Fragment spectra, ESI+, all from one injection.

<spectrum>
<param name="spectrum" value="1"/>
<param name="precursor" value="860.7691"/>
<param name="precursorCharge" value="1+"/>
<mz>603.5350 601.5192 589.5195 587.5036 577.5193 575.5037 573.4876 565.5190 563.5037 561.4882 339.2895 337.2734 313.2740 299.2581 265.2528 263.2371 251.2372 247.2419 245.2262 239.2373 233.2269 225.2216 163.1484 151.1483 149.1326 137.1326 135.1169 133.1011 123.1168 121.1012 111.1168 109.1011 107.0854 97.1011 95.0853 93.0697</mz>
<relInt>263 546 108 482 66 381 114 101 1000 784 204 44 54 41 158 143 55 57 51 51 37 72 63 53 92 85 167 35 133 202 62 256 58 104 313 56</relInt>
<ann>"C39H71O4+" "C39H69O4+" "C38H69O4+" "C38H67O4+" "C37H69O4+" "C37H67O4+" "C37H65O4+" "C36H69O4+" "C36H67O4+" "C36H65O4+" "C21H39O3+" "C21H37O3+" "C19H37O3+" "C18H35O3+" "C18H33O+" "C18H31O+" "C17H31O+" "C18H31+" "C18H29+" "C16H31O+" "" "C15H29O+" "C12H19+" "C11H19+" "C11H17+" "C10H17+" "C10H15+" "" "C9H15+" "C9H13+" "C8H15+" "C8H13+" "C8H11+" "C7H13+" "C7H11+" "C7H9+"</ann>
</spectrum>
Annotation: triacylglycerol; TG 51:3; C54H98O6; [M+NH4]+. Retention time: 1658 s.

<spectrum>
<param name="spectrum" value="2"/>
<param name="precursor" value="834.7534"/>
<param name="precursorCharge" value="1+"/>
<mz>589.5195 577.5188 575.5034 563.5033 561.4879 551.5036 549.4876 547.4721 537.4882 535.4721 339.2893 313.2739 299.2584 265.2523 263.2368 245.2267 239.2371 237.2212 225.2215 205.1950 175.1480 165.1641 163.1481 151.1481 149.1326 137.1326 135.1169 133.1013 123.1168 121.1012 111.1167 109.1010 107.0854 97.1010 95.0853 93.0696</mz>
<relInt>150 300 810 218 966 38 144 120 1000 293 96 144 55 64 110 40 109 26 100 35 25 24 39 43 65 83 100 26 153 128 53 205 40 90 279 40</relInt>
<ann>"C38H69O4+" "C37H69O4+" "C37H67O4+" "C36H67O4+" "C36H65O4+" "" "C35H65O4+" "C35H63O4+" "C34H65O4+" "C34H63O4+" "C21H39O3+" "C19H37O3+" "C18H35O3+" "C18H33O+" "C18H31O+" "C18H29+" "C16H31O+" "" "C15H29O+" "" "" "" "" "C11H19+" "C11H17+" "C10H17+" "C10H15+" "" "C9H15+" "C9H13+" "C8H15+" "C8H13+" "C8H11+" "C7H13+" "C7H11+" "C7H9+"</ann>
</spectrum>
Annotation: Level 3: TG 49:2 | C52H96O6 | [M+NH4]+. Retention time: 1656 s.

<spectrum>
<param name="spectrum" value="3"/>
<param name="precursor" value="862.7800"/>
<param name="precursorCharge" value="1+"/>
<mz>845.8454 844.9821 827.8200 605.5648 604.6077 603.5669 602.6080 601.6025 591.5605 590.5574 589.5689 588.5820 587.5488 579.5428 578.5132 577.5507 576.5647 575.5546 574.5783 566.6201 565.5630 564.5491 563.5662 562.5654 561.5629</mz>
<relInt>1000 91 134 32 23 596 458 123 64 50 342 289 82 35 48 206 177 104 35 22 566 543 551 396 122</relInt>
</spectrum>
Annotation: No annotation. Retention time: 1654 s.

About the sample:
Acquired on: LTQ Velos ETD
Preparation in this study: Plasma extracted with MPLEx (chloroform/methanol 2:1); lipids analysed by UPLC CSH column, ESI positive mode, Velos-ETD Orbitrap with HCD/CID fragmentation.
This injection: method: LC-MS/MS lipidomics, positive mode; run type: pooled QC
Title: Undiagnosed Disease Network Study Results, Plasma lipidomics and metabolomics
